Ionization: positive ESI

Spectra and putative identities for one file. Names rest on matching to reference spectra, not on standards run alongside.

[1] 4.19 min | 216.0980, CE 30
* 199.071|100.0 C8H11N2O4+ (NH3 lost)
* 126.055|40.7 C6H8NO2+ (C2H6N2O2 lost)
* 171.076|28.3 C7H11N2O3+ (CH3NO lost)
* 60.045|17.2 C2H6NO+
* 84.045|10.9 C4H6NO+
* 154.050|8.0 C7H8NO3+ (CH6N2O lost)
* 169.061|6.4 C7H9N2O3+ (CH5NO lost)
* 153.066|4.2 C7H9N2O2+ (CH5NO2 lost)
* 98.060|2.9
* 181.061|2.3
-> Ion formula C8H14N3O4+; adduct and structure open. Likely class: Carboxylic acids and derivatives.

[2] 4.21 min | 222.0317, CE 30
* 180.021|100.0 C9H7ClNO+ (C2H2O lost)
* 152.026|24.8 C8H7ClN+ (C3H2O2 lost)
* 222.031|24.5 precursor
* 143.073|10.8 C10H9N+•
* 178.042|9.3 C10H9ClN+ (CO2 lost)
* 117.057|6.9
* 204.021|4.7 C11H7ClNO+ (H2O lost)
* 176.026|2.3 C10H7ClN+ (CH2O2 lost)
-> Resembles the [M+H-H2O]+ spectrum of Indolelactic acid (O=C(O)C(O)Cc1c[nH]c2ccccc12, m/z 188.0706); the precursor differs by +Cl -H. 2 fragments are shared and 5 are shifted. Ion formula C11H9ClNO2+. Probably a chlorinated form; the site is not known. The link is tentative.

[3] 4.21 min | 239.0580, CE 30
* 222.031|100.0 C11H9ClNO2+ (NH3 lost)
* 180.021|81.2 C9H7ClNO+ (C2H5NO lost)
* 193.053|13.3 C10H10ClN2+ (CH2O2 lost)
* 152.026|11.1 C8H7ClN+ (C3H5NO2 lost)
* 178.042|6.9 C10H9ClN+ (CH3NO2 lost)
* 143.073|4.9
* 166.042|3.8
* 204.021|3.0
* 158.084|2.4
* 239.058|2.3 precursor
-> C11H12ClN2O2+; most likely C11H11ClN2O2 as [M+H]+. No structure assigned.
Candidates for C11H11ClN2O2 [M+H]+, with the chance of each: NC(Cc1c[nH]c2c(Cl)cccc12)C(=O)O, p=0.15; NC(Cc1c[nH]c2cc(Cl)ccc12)C(=O)O, p=0.10; 5-chloro-dl-tryptophan, NC(Cc1c[nH]c2ccc(Cl)cc12)C(=O)O, p=0.04; 2-amino-3-(4-chloro-1H-indol-3-yl)propanoic acid, NC(Cc1c[nH]c2cccc(Cl)c12)C(=O)O, p=0.03; other, p=0.68

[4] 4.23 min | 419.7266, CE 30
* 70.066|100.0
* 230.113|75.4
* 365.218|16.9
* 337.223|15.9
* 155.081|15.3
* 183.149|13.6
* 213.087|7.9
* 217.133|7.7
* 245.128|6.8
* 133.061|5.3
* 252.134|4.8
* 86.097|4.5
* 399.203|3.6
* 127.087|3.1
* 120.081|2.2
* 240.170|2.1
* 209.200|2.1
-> Not annotated.

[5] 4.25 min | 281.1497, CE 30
* 136.076|100.0 C8H10NO+ tyrosine immonium
* 281.149|9.2 precursor
* 119.049|7.5 C8H7O+
* 91.055|4.8 C7H7+ benzyl/tropylium
* 72.081|3.9 C4H10N+ valine immonium
* 235.144|3.0 C13H19N2O2+ (CH2O2 lost)
* 121.065|2.5 C8H9O+
-> [M+H]+, C14H20N2O4, CC(C)C(NC(=O)C(N)Cc1ccc(O)cc1)C(=O)O, Tyrosyl-Valine [level 2]. Belongs to Organic acids and derivatives / Carboxylic acids and derivatives.

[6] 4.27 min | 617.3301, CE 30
* 70.066|100.0 C4H8N+
* 316.186|78.1 C14H26N3O5+
* 617.329|76.7 precursor
* 183.149|61.9 C10H19N2O+
* 127.087|41.3 C6H11N2O+
* 155.081|37.2 C7H11N2O2+
* 211.144|30.5 C11H19N2O2+
* 86.097|14.2 C5H12N+
* 512.287|12.5 C27H38N5O5+
* 120.081|11.2 C8H10N+
* 284.139|10.7 C16H18N3O2+
* 463.254|7.0
* 217.134|6.5 C13H17N2O+
* 302.150|5.6 C16H20N3O3+
* 219.134|5.4 C9H19N2O4+
* 484.291|4.7
* 245.128|4.6 C14H17N2O2+
* 399.204|4.1 C21H27N4O4+
* 256.144|3.9
* 371.209|3.3
* 274.155|2.5
* 599.318|2.4
-> C30H45N6O8+; most likely C30H44N6O8 as [M+H]+. No structure assigned. Likely class: Polypeptides.
Candidates for C30H44N6O8 [M+H]+, with the chance of each: CC(C)CC(NC(=O)C1CCCN1C(=O)C(Cc1ccccc1)NC(=O)C1CCCN1C(=O)CN)C(=O)NC(CO)C(=O)O (in silico), p=0.08; CCC(C)C(NC(=O)C1CCCN1C(=O)C(Cc1ccccc1)NC(=O)C1CCCN1C(=O)CN)C(=O)NC(CO)C(=O)O (in silico), p=0.08; other, p=0.84

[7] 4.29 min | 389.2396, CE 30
* 72.081|100.0 C4H10N+
* 86.097|32.9 C5H12N+
* 270.181|29.4 C13H24N3O3+
* 171.113|22.6 C8H15N2O2+
* 389.239|17.3 precursor
* 219.134|14.2 C9H19N2O4+
* 129.102|13.1 C6H13N2O+
* 225.160|10.2 C12H21N2O2+
* 157.097|7.6 C7H13N2O2+
* 120.066|7.3 C4H10NO3+
* 371.229|6.2 C17H31N4O5+ (H2O lost)
* 258.145|4.7 C11H20N3O4+
* 201.124|3.9
* 276.156|3.8
* 55.055|3.4
* 242.187|2.5
* 143.118|2.3
-> C17H33N4O6+; most likely C17H32N4O6 as [M+H]+. No structure assigned. Likely class: Polypeptides.
Candidates for C17H32N4O6 [M+H]+, with the chance of each: CCC(C)C(NC(=O)CN)C(=O)NC(C(=O)NC(C(=O)O)C(C)O)C(C)C (in silico), p=0.13; other, p=0.87

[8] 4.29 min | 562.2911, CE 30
* 229.155|100.0 C11H21N2O3+
* 70.066|45.5 C4H8N+
* 104.053|19.3 C4H10NS+
* 360.195|10.5 C16H30N3O4S+
* 185.092|9.7 C8H13N2O3+
* 562.292|6.9 precursor
* 316.132|4.6 C13H22N3O4S+
* 56.050|3.7
* 175.108|3.6
* 203.103|3.6
* 130.086|3.0
* 74.061|2.3
* 141.066|2.0
-> C24H44N5O8S+; most likely C24H43N5O8S as [M+H]+. No structure assigned.
Candidates for C24H43N5O8S [M+H]+, with the chance of each: CSCCC(NC(=O)C(NC(=O)C(N)C(C)O)C(C)O)C(=O)N1CCCC1C(=O)NC(CC(C)C)C(=O)O (in silico), p=0.07; CCC(C)C(NC(=O)C1CCCN1C(=O)C(CCSC)NC(=O)C(NC(=O)C(N)C(C)O)C(C)O)C(=O)O (in silico), p=0.05; other, p=0.88

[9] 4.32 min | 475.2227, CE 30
* 229.155|100.0 C11H21N2O3+
* 70.066|93.5 C4H8N+
* 171.076|16.1 C7H11N2O3+
* 219.080|8.3
* 56.050|5.7 C3H6N+
* 183.149|4.1 C10H19N2O+
* 153.066|3.0
* 247.075|2.9
* 104.053|2.8
-> Ion formula C20H35N4O7S+; adduct and structure open.

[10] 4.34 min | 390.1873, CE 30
* 86.097|100.0 C5H12N+
* 132.102|95.6 C6H14NO2+
* 259.093|14.1 C10H15N2O6+
* 84.045|13.1 C4H6NO+
* 72.082|5.3 C4H10N+
* 241.082|5.0 C10H13N2O5+
* 69.071|4.6 C5H9+
* 130.050|4.1 C5H8NO3+
* 148.061|3.6
-> C16H28N3O8+; most likely C16H27N3O8 as [M+H]+. No structure assigned.
Candidates for C16H27N3O8 [M+H]+, with the chance of each: Glu-Glu-Ile, CCC(C)C(NC(=O)C(CCC(=O)O)NC(=O)C(N)CCC(=O)O)C(=O)O, p=0.30; Glu-Glu-Leu, CC(C)CC(NC(=O)C(CCC(=O)O)NC(=O)C(N)CCC(=O)O)C(=O)O, p=0.10; Glu-Ile-Glu, CCC(C)C(NC(=O)C(N)CCC(=O)O)C(=O)NC(CCC(=O)O)C(=O)O, p=0.03; other, p=0.57

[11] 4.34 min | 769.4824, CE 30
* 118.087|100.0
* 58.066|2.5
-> Unknown.

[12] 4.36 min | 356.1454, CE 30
* 70.066|100.0 C4H8N+
* 181.097|58.6 C9H13N2O2+
* 148.061|54.2 C5H10NO4+
* 209.092|49.0 C10H13N2O3+
* 84.045|36.9 C4H6NO+
* 102.055|25.9 C4H8NO2+
* 130.050|13.2 C5H8NO3+
* 338.135|6.1 C15H20N3O6+ (H2O lost)
* 356.145|5.8 precursor
* 245.113|2.8
-> C15H22N3O7+; most likely C15H21N3O7 as [M+H]+. No structure assigned. Likely class: Polypeptides.
Candidates, with the chance of each: O=C(O)CCC(NC(=O)C1CCCN1C(=O)C1CCC(=O)N1)C(=O)O as [M+H]+ (in silico), p=0.18; Glu-Pro-Glu, NC(CCC(=O)O)C(=O)N1CCCC1C(=O)NC(CCC(=O)O)C(=O)O as [M+H-H2O]+, p=0.04; other, p=0.78

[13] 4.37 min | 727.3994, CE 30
* 514.288|100.0 C23H40N5O8+
* 284.124|72.4 C12H18N3O5+
* 70.066|47.1 C4H8N+
* 155.082|47.0 C7H11N2O2+
* 727.399|30.0 precursor
* 397.208|23.6
* 369.213|17.9
* 86.097|12.4 C5H12N+
* 186.124|11.4 C8H16N3O2+
* 72.081|10.5 C4H10N+
* 127.087|10.5 C6H11N2O+
* 610.320|10.2 C27H44N7O9+
* 256.129|9.2 C11H18N3O4+
* 102.055|5.5 C4H8NO2+
* 197.129|4.9 C10H17N2O2+
* 300.155|4.5 C13H22N3O5+
* 243.134|3.8
* 187.071|3.8
* 497.235|3.6
* 118.087|3.5
* 215.139|3.2
* 231.171|3.2
-> C32H55N8O11+; most likely C32H54N8O11 as [M+H]+. No structure assigned. Likely class: Carboxylic acids and derivatives.
Candidates for C32H54N8O11 [M+H]+, with the chance of each: CCC(C)C(NC(=O)C(CCC(=O)O)NC(=O)CNC(=O)C1CCCN1C(=O)C(NC(=O)C(N)CC(N)=O)C(C)C)C(=O)NC(C(=O)O)C(C)C (in silico), p=0.08; CC(C)CC(NC(=O)C(CCC(=O)O)NC(=O)CNC(=O)C1CCCN1C(=O)C(NC(=O)C(N)CC(N)=O)C(C)C)C(=O)NC(C(=O)O)C(C)C (in silico), p=0.03; other, p=0.89

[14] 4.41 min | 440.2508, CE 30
* 244.129|100.0 C10H18N3O4+
* 70.066|85.8 C4H8N+
* 213.123|73.5 C10H17N2O3+
* 147.076|30.3 C5H11N2O3+
* 440.250|20.9 precursor
* 169.134|10.4 C9H17N2O+
* 130.050|9.9 C5H8NO3+
* 116.071|9.7 C5H10NO2+
* 200.139|6.3 C9H18N3O2+
* 227.102|5.5 C10H15N2O4+
* 86.097|4.9 C5H12N+
* 197.128|4.3 C10H17N2O2+
* 155.118|2.3
-> C20H34N5O6+; most likely C20H33N5O6 as [M+H]+. No structure assigned. Likely class: Polypeptides.
Candidates for C20H33N5O6 [M+H]+, with the chance of each: CC(C)C(NC(=O)C1CCCN1)C(=O)N1CCCC1C(=O)NC(CCC(N)=O)C(=O)O (in silico), p=0.22; other, p=0.78

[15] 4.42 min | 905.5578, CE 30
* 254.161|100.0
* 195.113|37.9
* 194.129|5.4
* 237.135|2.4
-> Not annotated.

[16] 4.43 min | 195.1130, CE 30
* 195.113|100.0 precursor
* 167.118|16.7 C9H15N2O+ (CO lost)
* 125.071|9.1 C6H9N2O+ (C4H6O lost)
* 98.061|7.6 C5H8NO+ (C5H7NO lost)
* 70.066|7.2 C4H8N+
* 122.097|1.1 C8H12N+ (C2H3NO2 lost)
* 154.074|0.6
-> Ion formula C10H15N2O2+; adduct and structure open. Likely class: Carboxylic acids and derivatives.
Candidates for C10H14N2O2 [M+H]+, with the chance of each: O=C1C2CCCN2C(=O)C2CCCN12, p=0.46; C=CCC1NC(=O)C2CCCN2C1=O, p=0.09; 3,6-bis(prop-2-enyl)piperazine-2,5-dione, C=CCC1NC(=O)C(CC=C)NC1=O, p=0.03; other, p=0.42

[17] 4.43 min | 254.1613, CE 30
* 195.113|100.0 C10H15N2O2+ (CH5N3 lost)
* 254.161|93.9 precursor
* 194.129|11.7 C10H16N3O+ (CH4N2O lost)
* 167.118|9.8 C9H15N2O+ (C2H5N3O lost)
* 237.134|5.5 C11H17N4O2+ (NH3 lost)
* 125.071|4.7 C6H9N2O+
* 70.066|3.9
* 98.060|3.0
-> Ion formula C11H20N5O2+; adduct and structure open. Likely class: Carboxylic acids and derivatives. Co-elutes with 15, which gives this ion as a fragment: possibly formed in the source.

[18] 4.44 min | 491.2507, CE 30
* 263.139|100.0 C14H19N2O3+
* 70.066|91.6 C4H8N+
* 72.081|16.7 C4H10N+
* 201.123|6.7 C9H17N2O3+
* 229.118|4.5 C10H17N2O4+
* 102.055|3.3
* 166.086|3.1
-> Ion formula C24H35N4O7+; adduct and structure open. Likely class: Carboxylic acids and derivatives.

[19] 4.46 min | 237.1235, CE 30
* 166.086|100.0 C9H12NO2+ (C3H5NO lost)
* 120.081|83.8 C8H10N+
* 237.123|7.3 precursor
* 136.076|6.7 C8H10NO+
* 191.118|6.2 C11H15N2O+ (CH2O2 lost)
* 192.065|6.2 C10H10NO3+ (C2H7N lost)
* 146.060|5.9 C9H8NO+ (C3H9NO2 lost)
* 174.055|4.8 C10H8NO2+ (C2H9NO lost)
* 194.129|4.2
* 94.066|3.0
* 149.060|2.4
* 202.050|2.3
* 220.061|2.1
-> C12H17N2O3+; most likely C12H16N2O3 as [M+H]+. No structure assigned. Likely class: Carboxylic acids and derivatives.
Candidates for C12H16N2O3 [M+H]+, with the chance of each: Ala-phe, CC(N)C(=O)NC(Cc1ccccc1)C(=O)O, p=0.30; other, p=0.70

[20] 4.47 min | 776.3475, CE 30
* 203.103|100.0 C8H15N2O4+
* 70.066|77.0 C4H8N+
* 574.251|51.7
* 411.188|50.9
* 340.150|43.4 C15H22N3O6+
* 136.076|37.7 C8H10NO+
* 197.129|34.3 C10H17N2O2+
* 225.123|27.2 C11H17N2O3+
* 546.256|19.2
* 88.040|17.8 C3H6NO2+
* 86.097|9.6 C5H12N+
* 383.193|8.5
* 366.166|7.6 C17H24N3O6+
* 91.055|3.3
* 119.050|3.3
* 141.066|2.5
* 159.076|2.4
* 84.045|2.3
* 187.071|2.1
* 312.155|2.1
-> C35H50N7O13+; most likely C35H49N7O13 as [M+H]+. No structure assigned. Likely class: Polypeptides.
Candidates for C35H49N7O13 [M+H]+, with the chance of each: CC(C)CC(NC(=O)C1CCC(=O)N1)C(=O)NC(CC(=O)O)C(=O)NC(C)C(=O)NC(Cc1ccc(O)cc1)C(=O)N1CCCC1C(=O)NC(CO)C(=O)O (in silico), p=0.13; CCC(C)C(NC(=O)C1CCC(=O)N1)C(=O)NC(CC(=O)O)C(=O)NC(C)C(=O)NC(Cc1ccc(O)cc1)C(=O)N1CCCC1C(=O)NC(CO)C(=O)O (in silico), p=0.05; other, p=0.82
